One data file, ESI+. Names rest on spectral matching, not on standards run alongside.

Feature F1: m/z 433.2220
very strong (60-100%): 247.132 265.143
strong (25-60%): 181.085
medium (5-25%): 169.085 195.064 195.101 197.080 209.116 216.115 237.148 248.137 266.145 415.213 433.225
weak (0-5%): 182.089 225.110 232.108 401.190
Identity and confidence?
[M+H]+ of 3,4-dimethyl-2,5-bis(3,4,5-trimethoxyphenyl)oxolane (C24H32O7); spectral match. COc1cc(C2OC(c3cc(OC)c(OC)c(OC)c3)C(C)C2C)cc(OC)c1OC. RT = 4.8 min.
Peaks:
- m/z 433.225 C24H33O7+ (precursor)
- m/z 415.213 C24H31O6+ (loss of H2O)
- m/z 265.143 C15H21O4+ (loss of C9H12O3)
- m/z 247.132 C15H19O3+ (loss of C9H14O4)
- m/z 237.148 C14H21O3+ (loss of C10H12O4)
- m/z 225.110 C12H17O4+
- m/z 209.116 C12H17O3+
- m/z 197.080 C10H13O4+
- m/z 195.101 C11H15O3+
- m/z 195.064 C10H11O4+
- m/z 181.085 C10H13O3+
- m/z 169.085 C9H13O3+

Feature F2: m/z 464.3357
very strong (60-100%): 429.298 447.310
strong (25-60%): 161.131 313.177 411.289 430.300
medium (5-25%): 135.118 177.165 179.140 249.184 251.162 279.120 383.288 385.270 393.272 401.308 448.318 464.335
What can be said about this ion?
Likely formula C27H42O5 ([M+NH4]+, ion C27H46NO5+). Confidence 0.96. RT = 4.9 min.
Peaks:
- m/z 464.335 C27H46NO5+ (precursor)
- m/z 447.310 C27H43O5+ (loss of NH3)
- m/z 429.298 C27H41O4+ (loss of H2O + NH3)
- m/z 411.289 C27H39O3+ (loss of 2 H2O + NH3)
- m/z 401.308 C26H41O3+ (loss of CH5NO2)
- m/z 385.270 C25H37O3+ (loss of C2H9NO2)
- m/z 279.120 C15H19O5+ (loss of C12H27N)
- m/z 251.162 C15H23O3+
- m/z 249.184 C16H25O2+
- m/z 177.165 C13H21+

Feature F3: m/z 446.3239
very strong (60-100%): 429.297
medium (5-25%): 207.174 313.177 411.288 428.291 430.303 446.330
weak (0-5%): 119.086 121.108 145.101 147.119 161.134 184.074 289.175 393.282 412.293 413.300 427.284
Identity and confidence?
Likely formula C27H40O4 ([M+NH4]+, ion C27H44NO4+). Confidence 0.92. RT = 5.0 min.
Peaks:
- m/z 446.330 C27H44NO4+ (precursor)
- m/z 429.297 C27H41O4+ (loss of NH3)
- m/z 411.288 C27H39O3+ (loss of H2O + NH3)
- m/z 207.174 C14H23O+

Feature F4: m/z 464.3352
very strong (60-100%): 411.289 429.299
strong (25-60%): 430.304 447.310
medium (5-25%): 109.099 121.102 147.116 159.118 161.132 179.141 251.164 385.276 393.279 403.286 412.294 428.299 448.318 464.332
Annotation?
Likely formula C27H42O5 ([M+NH4]+, ion C27H46NO5+). Confidence 0.96. RT = 4.5 min.
Peaks:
- m/z 464.332 C27H46NO5+ (precursor)
- m/z 447.310 C27H43O5+ (loss of NH3)
- m/z 429.299 C27H41O4+ (loss of H2O + NH3)
- m/z 411.289 C27H39O3+ (loss of 2 H2O + NH3)
- m/z 403.286 C25H39O4+ (loss of C2H7NO)
- m/z 393.279 C27H37O2+ (loss of H9NO3)
- m/z 385.276 C25H37O3+ (loss of C2H9NO2)
- m/z 251.164 C15H23O3+
- m/z 179.141 C12H19O+
- m/z 109.099 C8H13+

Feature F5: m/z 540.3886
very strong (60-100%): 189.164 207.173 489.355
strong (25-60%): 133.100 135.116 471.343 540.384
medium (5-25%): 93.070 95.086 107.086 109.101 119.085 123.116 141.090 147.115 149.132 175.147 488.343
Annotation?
Likely formula C30H50O7 ([M+NH4]+, ion C30H54NO7+). Confidence 0.97. RT = 3.9 min.
Peaks:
- m/z 540.384 C30H54NO7+ (precursor)
- m/z 207.173 C14H23O+
- m/z 189.164 C14H21+
- m/z 141.090 C8H13O2+
- m/z 119.085 C9H11+
- m/z 109.101 C8H13+
- m/z 107.086 C8H11+
- m/z 95.086 C7H11+
- m/z 93.070 C7H9+

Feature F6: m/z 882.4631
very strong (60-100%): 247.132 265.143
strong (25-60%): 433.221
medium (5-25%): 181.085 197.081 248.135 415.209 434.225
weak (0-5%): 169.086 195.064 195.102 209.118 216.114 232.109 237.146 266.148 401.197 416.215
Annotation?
[2M+NH4]+ of C24H32O7. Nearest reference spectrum 3,4-dimethyl-2,5-bis(3,4,5-trimethoxyphenyl)oxolane, COc1cc(C2OC(c3cc(OC)c(OC)c(OC)c3)C(C)C2C)cc(OC)c1OC; the fit is partial, so an isomer is as likely. RT = 5.1 min.
Peaks:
- m/z 433.221 C24H33O7+
- m/z 416.215 C16H34NO11+
- m/z 265.143 C15H21O4+
- m/z 247.132 C15H19O3+
- m/z 237.146 C14H21O3+
- m/z 209.118 C12H17O3+
- m/z 197.081 C10H13O4+
- m/z 195.102 C11H15O3+
- m/z 195.064 C10H11O4+
- m/z 181.085 C10H13O3+
- m/z 169.086 C9H13O3+

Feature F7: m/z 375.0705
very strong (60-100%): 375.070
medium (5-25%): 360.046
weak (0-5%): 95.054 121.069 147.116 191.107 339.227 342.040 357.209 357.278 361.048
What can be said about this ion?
Likely formula C18H14O9 ([M+H]+, ion C18H15O9+). Confidence 0.96. RT = 2.9 min

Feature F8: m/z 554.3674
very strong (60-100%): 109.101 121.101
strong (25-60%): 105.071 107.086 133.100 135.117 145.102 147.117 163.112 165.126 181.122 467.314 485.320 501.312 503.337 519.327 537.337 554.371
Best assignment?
Likely formula C30H48O8 ([M+NH4]+, ion C30H52NO8+). Confidence 0.93. RT = 2.6 min.
Peaks:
- m/z 554.371 C30H52NO8+ (precursor)
- m/z 537.337 C30H49O8+ (loss of NH3)
- m/z 519.327 C30H47O7+ (loss of H2O + NH3)
- m/z 181.122 C11H17O2+
- m/z 165.126 C11H17O+
- m/z 163.112 C11H15O+
- m/z 145.102 C11H13+
- m/z 109.101 C8H13+
- m/z 107.086 C8H11+
- m/z 105.071 C8H9+

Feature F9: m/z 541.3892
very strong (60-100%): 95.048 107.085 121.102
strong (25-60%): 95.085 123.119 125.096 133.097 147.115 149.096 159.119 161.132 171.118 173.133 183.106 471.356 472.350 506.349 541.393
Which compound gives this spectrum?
Ion formula probably C34H53O5+. Confidence 0.80. RT = 4.8 min.
Peaks:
- m/z 541.393 C34H53O5+ (precursor)
- m/z 173.133 C13H17+
- m/z 171.118 C13H15+
- m/z 149.096 C10H13O+
- m/z 125.096 C8H13O+
- m/z 107.085 C8H11+
- m/z 95.085 C7H11+
- m/z 95.048 C6H7O+

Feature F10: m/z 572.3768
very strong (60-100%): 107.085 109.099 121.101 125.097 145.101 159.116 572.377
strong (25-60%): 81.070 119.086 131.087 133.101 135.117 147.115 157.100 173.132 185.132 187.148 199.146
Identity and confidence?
Composition C30H54NO9+; not identified further. Confidence 0.99. RT = 2.6 min.
Peaks:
- m/z 572.377 C30H54NO9+ (precursor)
- m/z 199.146 C15H19+
- m/z 187.148 C14H19+
- m/z 185.132 C14H17+
- m/z 173.132 C13H17+
- m/z 157.100 C12H13+
- m/z 145.101 C11H13+
- m/z 131.087 C10H11+
- m/z 125.097 C8H13O+
- m/z 119.086 C9H11+
- m/z 109.099 C8H13+
- m/z 107.085 C8H11+
- m/z 81.070 C6H9+

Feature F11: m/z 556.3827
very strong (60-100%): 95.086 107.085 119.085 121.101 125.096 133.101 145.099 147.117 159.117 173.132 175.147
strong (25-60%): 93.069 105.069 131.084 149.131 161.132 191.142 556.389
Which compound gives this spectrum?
Likely formula C30H50O8 ([M+NH4]+, ion C30H54NO8+). Confidence 0.95. RT = 3.2 min.
Peaks:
- m/z 556.389 C30H54NO8+ (precursor)
- m/z 191.142 C13H19O+
- m/z 173.132 C13H17+
- m/z 131.084 C10H11+
- m/z 125.096 C8H13O+
- m/z 119.085 C9H11+
- m/z 107.085 C8H11+
- m/z 105.069 C8H9+
- m/z 95.086 C7H11+
- m/z 93.069 C7H9+

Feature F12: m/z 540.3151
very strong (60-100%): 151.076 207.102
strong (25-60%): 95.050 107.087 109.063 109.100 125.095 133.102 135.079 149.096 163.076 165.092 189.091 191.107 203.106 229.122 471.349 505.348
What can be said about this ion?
Likely formula C28H42O9 ([M+NH4]+, ion C28H46NO9+). Confidence 0.94. RT = 2.6 min.
Peaks:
- m/z 229.122 C15H17O2+
- m/z 207.102 C12H15O3+
- m/z 203.106 C13H15O2+
- m/z 191.107 C12H15O2+
- m/z 189.091 C12H13O2+
- m/z 165.092 C10H13O2+
- m/z 163.076 C10H11O2+
- m/z 151.076 C9H11O2+
- m/z 149.096 C10H13O+
- m/z 135.079 C9H11O+
- m/z 125.095 C8H13O+
- m/z 109.100 C8H13+
- m/z 109.063 C7H9O+
- m/z 107.087 C8H11+
- m/z 95.050 C6H7O+

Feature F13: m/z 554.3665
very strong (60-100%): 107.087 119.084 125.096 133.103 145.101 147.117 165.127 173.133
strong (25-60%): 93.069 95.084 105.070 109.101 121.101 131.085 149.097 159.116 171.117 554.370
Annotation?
Likely formula C30H48O8 ([M+NH4]+, ion C30H52NO8+). Confidence 0.97. RT = 5.4 min.
Peaks:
- m/z 554.370 C30H52NO8+ (precursor)
- m/z 173.133 C13H17+
- m/z 171.117 C13H15+
- m/z 165.127 C11H17O+
- m/z 149.097 C10H13O+
- m/z 145.101 C11H13+
- m/z 131.085 C10H11+
- m/z 125.096 C8H13O+
- m/z 119.084 C9H11+
- m/z 109.101 C8H13+
- m/z 107.087 C8H11+
- m/z 105.070 C8H9+
- m/z 95.084 C7H11+
- m/z 93.069 C7H9+
Candidates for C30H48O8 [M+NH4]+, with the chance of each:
- Pladienolide B, CCC(O)C(C)C1OC1CC(C)C=CC=C(C)C1OC(=O)CC(O)CCC(C)(O)C(OC(C)=O)C=CC1C: 0.17
- not listed: 0.83

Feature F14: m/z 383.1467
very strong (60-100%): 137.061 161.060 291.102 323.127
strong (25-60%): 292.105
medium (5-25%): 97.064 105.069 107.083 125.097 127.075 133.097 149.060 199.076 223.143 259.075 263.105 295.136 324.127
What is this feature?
Composition C22H23O6+; not identified further. Confidence 0.99. RT = 3.0 min.
Peaks:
- m/z 323.127 C20H19O4+ (loss of C2H4O2)
- m/z 291.102 C19H15O3+ (loss of C3H8O3)
- m/z 263.105 C18H15O2+ (loss of C4H8O4)
- m/z 199.076 C13H11O2+ (loss of C9H12O4)
- m/z 161.060 C10H9O2+
- m/z 149.060 C9H9O2+
- m/z 137.061 C8H9O2+
- m/z 127.075 C7H11O2+
- m/z 125.097 C8H13O+
- m/z 105.069 C8H9+
- m/z 97.064 C6H9O+

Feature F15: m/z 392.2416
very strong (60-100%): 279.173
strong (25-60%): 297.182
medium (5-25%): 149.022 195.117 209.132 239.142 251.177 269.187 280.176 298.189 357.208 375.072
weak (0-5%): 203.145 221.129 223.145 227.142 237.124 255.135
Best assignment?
Likely formula C22H30O5 ([M+NH4]+, ion C22H34NO5+). Confidence 0.96. RT = 2.7 min.
Peaks:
- m/z 357.208 C22H29O4+ (loss of H2O + NH3)
- m/z 297.182 C20H25O2+ (loss of C2H9NO3)
- m/z 279.173 C20H23O+ (loss of C2H11NO4)
- m/z 269.187 C19H25O+ (loss of C3H9NO4)
- m/z 251.177 C19H23+ (loss of C3H11NO5)
- m/z 227.142 C16H19O+ (loss of C6H15NO4)
- m/z 209.132 C16H17+ (loss of C6H17NO5)
- m/z 195.117 C15H15+ (loss of C7H19NO5)
- m/z 149.022 C8H5O3+

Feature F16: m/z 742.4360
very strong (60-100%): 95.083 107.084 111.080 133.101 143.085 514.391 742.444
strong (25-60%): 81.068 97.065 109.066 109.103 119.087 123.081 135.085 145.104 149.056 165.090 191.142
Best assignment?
Composition C38H64NO13+; not identified further. Confidence 0.98. RT = 2.7 min.
Peaks:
- m/z 742.444 C38H64NO13+ (precursor)
- m/z 514.391 C32H52NO4+
- m/z 191.142 C13H19O+
- m/z 165.090 C10H13O2+
- m/z 143.085 C11H11+
- m/z 123.081 C8H11O+
- m/z 119.087 C9H11+
- m/z 111.080 C7H11O+
- m/z 109.066 C7H9O+
- m/z 107.084 C8H11+
- m/z 97.065 C6H9O+
- m/z 95.083 C7H11+
- m/z 81.068 C6H9+

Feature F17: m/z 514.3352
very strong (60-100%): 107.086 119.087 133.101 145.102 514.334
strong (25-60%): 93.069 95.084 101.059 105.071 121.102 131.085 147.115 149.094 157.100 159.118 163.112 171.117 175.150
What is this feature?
Composition C27H48NO8+; not identified further. Confidence 0.99. RT = 2.9 min.
Peaks:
- m/z 514.334 C27H48NO8+ (precursor)
- m/z 171.117 C13H15+
- m/z 163.112 C11H15O+
- m/z 157.100 C12H13+
- m/z 149.094 C10H13O+
- m/z 145.102 C11H13+
- m/z 131.085 C10H11+
- m/z 119.087 C9H11+
- m/z 107.086 C8H11+
- m/z 105.071 C8H9+
- m/z 101.059 C5H9O2+
- m/z 95.084 C7H11+
- m/z 93.069 C7H9+

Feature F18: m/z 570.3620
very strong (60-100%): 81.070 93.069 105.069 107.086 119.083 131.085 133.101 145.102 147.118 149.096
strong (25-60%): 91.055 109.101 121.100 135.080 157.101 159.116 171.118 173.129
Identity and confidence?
Likely formula C30H48O9 ([M+NH4]+, ion C30H52NO9+). Confidence 0.92. RT = 4.9 min.
Peaks:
- m/z 171.118 C13H15+
- m/z 157.101 C12H13+
- m/z 149.096 C10H13O+
- m/z 145.102 C11H13+
- m/z 135.080 C9H11O+
- m/z 131.085 C10H11+
- m/z 109.101 C8H13+
- m/z 107.086 C8H11+
- m/z 105.069 C8H9+
- m/z 93.069 C7H9+
- m/z 91.055 C7H7+
- m/z 81.070 C6H9+

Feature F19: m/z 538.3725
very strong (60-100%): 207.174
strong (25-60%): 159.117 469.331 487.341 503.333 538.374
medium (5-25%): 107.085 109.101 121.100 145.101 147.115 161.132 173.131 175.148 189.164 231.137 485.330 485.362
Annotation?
Likely formula C30H48O7 ([M+NH4]+, ion C30H52NO7+). Confidence 0.94. RT = 4.5 min.
Peaks:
- m/z 538.374 C30H52NO7+ (precursor)
- m/z 503.333 C30H47O6+ (loss of H2O + NH3)
- m/z 485.330 C30H45O5+ (loss of 2 H2O + NH3)
- m/z 231.137 C15H19O2+
- m/z 207.174 C14H23O+
- m/z 189.164 C14H21+
- m/z 173.131 C13H17+
- m/z 145.101 C11H13+
- m/z 109.101 C8H13+
- m/z 107.085 C8H11+

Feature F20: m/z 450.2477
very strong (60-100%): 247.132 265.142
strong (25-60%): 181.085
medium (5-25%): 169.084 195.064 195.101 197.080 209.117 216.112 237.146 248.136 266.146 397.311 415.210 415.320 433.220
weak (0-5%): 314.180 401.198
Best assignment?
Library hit: 3,4-dimethyl-2,5-bis(3,4,5-trimethoxyphenyl)oxolane; C24H32O7; [M+NH4]+; COc1cc(C2OC(c3cc(OC)c(OC)c(OC)c3)C(C)C2C)cc(OC)c1OC. RT = 4.8 min.
Peaks:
- m/z 433.220 C24H33O7+ (loss of NH3)
- m/z 415.210 C24H31O6+ (loss of H2O + NH3)
- m/z 401.198 C23H29O6+ (loss of CH7NO)
- m/z 265.142 C15H21O4+ (loss of C9H15NO3)
- m/z 247.132 C15H19O3+
- m/z 237.146 C14H21O3+
- m/z 209.117 C12H17O3+
- m/z 197.080 C10H13O4+
- m/z 195.101 C11H15O3+
- m/z 195.064 C10H11O4+
- m/z 181.085 C10H13O3+
- m/z 169.084 C9H13O3+

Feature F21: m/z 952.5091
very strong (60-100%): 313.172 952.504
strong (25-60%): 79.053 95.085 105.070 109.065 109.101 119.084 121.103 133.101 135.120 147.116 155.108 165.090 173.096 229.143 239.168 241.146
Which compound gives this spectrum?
No annotation. RT = 4.8 min

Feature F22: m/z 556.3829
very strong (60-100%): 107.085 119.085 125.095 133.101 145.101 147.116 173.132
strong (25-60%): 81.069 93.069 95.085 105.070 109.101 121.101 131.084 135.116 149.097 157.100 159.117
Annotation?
Likely formula C30H50O8 ([M+NH4]+, ion C30H54NO8+). Likely class: Prenol lipids. Confidence 0.96. RT = 3.7 min.
Peaks:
- m/z 173.132 C13H17+
- m/z 157.100 C12H13+
- m/z 149.097 C10H13O+
- m/z 145.101 C11H13+
- m/z 131.084 C10H11+
- m/z 125.095 C8H13O+
- m/z 119.085 C9H11+
- m/z 109.101 C8H13+
- m/z 107.085 C8H11+
- m/z 105.070 C8H9+
- m/z 95.085 C7H11+
- m/z 93.069 C7H9+
- m/z 81.069 C6H9+

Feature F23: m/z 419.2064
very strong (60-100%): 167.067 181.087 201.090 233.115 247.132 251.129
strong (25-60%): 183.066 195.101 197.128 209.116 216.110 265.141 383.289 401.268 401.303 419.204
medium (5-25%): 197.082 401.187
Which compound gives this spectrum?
Likely formula C23H30O7 ([M+H]+, ion C23H31O7+). Confidence 0.97. RT = 3.6 min.
Peaks:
- m/z 419.204 C23H31O7+ (precursor)
- m/z 265.141 C15H21O4+ (loss of C8H10O3)
- m/z 251.129 C14H19O4+ (loss of C9H12O3)
- m/z 247.132 C15H19O3+ (loss of C8H12O4)
- m/z 233.115 C14H17O3+ (loss of C9H14O4)
- m/z 209.116 C12H17O3+
- m/z 201.090 C13H13O2+
- m/z 197.082 C10H13O4+
- m/z 195.101 C11H15O3+
- m/z 183.066 C9H11O4+
- m/z 181.087 C10H13O3+
Candidates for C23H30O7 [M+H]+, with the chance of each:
- COc1cc(C2OC(c3cc(OC)c(OC)c(OC)c3)C(C)C2C)cc(OC)c1O: 0.30
- COc1cc(C2OC(c3cc(OC)c(OC)c(OC)c3)C(C)C2C)cc(O)c1OC: 0.27
- not listed: 0.43

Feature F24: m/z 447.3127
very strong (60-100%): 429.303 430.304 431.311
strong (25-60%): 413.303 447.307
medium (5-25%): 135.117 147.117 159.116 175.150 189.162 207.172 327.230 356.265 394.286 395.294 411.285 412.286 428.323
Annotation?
Composition C27H43O5+; not identified further. Confidence 0.97. RT = 5.4 min.
Peaks:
- m/z 447.307 C27H43O5+ (precursor)
- m/z 429.303 C27H41O4+ (loss of H2O)
- m/z 411.285 C27H39O3+ (loss of 2 H2O)
- m/z 327.230 C22H31O2+ (loss of C5H12O3)
- m/z 207.172 C14H23O+
- m/z 189.162 C14H21+

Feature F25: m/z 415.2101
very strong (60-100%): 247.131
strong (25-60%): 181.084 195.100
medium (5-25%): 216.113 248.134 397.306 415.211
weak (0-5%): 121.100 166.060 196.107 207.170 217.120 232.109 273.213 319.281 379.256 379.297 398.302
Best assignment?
Composition C24H31O6+; not identified further. Confidence 0.95. RT = 5.2 min.
Peaks:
- m/z 415.211 C24H31O6+ (precursor)
- m/z 247.131 C15H19O3+ (loss of C9H12O3)
- m/z 217.120 C14H17O2+ (loss of C10H14O4)
- m/z 195.100 C11H15O3+
- m/z 181.084 C10H13O3+

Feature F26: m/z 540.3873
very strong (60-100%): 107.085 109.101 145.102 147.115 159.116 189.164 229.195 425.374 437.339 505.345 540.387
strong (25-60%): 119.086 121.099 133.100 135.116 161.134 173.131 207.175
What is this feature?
Likely formula C30H50O7 ([M+NH4]+, ion C30H54NO7+). Confidence 0.96. RT = 5.5 min.
Peaks:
- m/z 540.387 C30H54NO7+ (precursor)
- m/z 229.195 C17H25+
- m/z 207.175 C14H23O+
- m/z 189.164 C14H21+
- m/z 173.131 C13H17+
- m/z 145.102 C11H13+
- m/z 119.086 C9H11+
- m/z 109.101 C8H13+
- m/z 107.085 C8H11+

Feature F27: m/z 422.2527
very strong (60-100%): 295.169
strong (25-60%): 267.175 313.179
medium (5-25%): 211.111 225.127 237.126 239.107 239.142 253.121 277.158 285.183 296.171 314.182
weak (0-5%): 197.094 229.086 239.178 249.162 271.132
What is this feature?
Likely formula C23H32O6 ([M+NH4]+, ion C23H36NO6+). Confidence 0.96. RT = 2.6 min.
Peaks:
- m/z 313.179 C20H25O3+ (loss of C3H11NO3)
- m/z 295.169 C20H23O2+ (loss of C3H13NO4)
- m/z 285.183 C19H25O2+ (loss of C4H11NO4)
- m/z 277.158 C20H21O+ (loss of C3H15NO5)
- m/z 239.178 C18H23+ (loss of C5H13NO6)
- m/z 225.127 C16H17O+ (loss of C7H19NO5)
- m/z 211.111 C15H15O+
- m/z 197.094 C14H13O+
Candidates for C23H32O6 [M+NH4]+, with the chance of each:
- Heptemerone C, COC1C(=O)C2(O)c3occ4c3C(C)(CCC4OC(C)=O)CCC2(C)C1C(C)C: 0.12
- not listed: 0.88

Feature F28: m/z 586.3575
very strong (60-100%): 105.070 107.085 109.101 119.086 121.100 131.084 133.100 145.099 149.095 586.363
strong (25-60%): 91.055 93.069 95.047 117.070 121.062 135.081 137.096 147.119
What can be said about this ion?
Likely formula C30H48O10 ([M+NH4]+, ion C30H52NO10+). Confidence 0.91. RT = 3.3 min.
Peaks:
- m/z 586.363 C30H52NO10+ (precursor)
- m/z 149.095 C10H13O+
- m/z 145.099 C11H13+
- m/z 137.096 C9H13O+
- m/z 135.081 C9H11O+
- m/z 131.084 C10H11+
- m/z 119.086 C9H11+
- m/z 117.070 C9H9+
- m/z 109.101 C8H13+
- m/z 107.085 C8H11+
- m/z 105.070 C8H9+
- m/z 95.047 C6H7O+
- m/z 93.069 C7H9+
- m/z 91.055 C7H7+

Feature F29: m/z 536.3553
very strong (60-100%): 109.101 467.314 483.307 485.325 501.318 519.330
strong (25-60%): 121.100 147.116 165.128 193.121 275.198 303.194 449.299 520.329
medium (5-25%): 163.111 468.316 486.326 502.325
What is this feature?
Composition C30H50NO7+; not identified further. Confidence 0.99. RT = 3.2 min.
Peaks:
- m/z 520.329 C29H46NO7+ (loss of CH4)
- m/z 519.330 C30H47O7+ (loss of NH3)
- m/z 501.318 C30H45O6+ (loss of H2O + NH3)
- m/z 483.307 C30H43O5+ (loss of 2 H2O + NH3)
- m/z 303.194 C19H27O3+
- m/z 275.198 C18H27O2+
- m/z 193.121 C12H17O2+
- m/z 165.128 C11H17O+
- m/z 163.111 C11H15O+
- m/z 109.101 C8H13+

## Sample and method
Source given for the study: eudicotyledons
Instrument: Maxis II q-TOF
Preparation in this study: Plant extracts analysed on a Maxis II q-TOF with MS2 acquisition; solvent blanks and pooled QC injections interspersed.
Study design: Untargeted LC-MS/MS profiling of various Euphorbia species and plant parts (stems, trunks, pools) with QC and solvent blank runs. The design compares species, with no intervention.
Project: Various plant parts
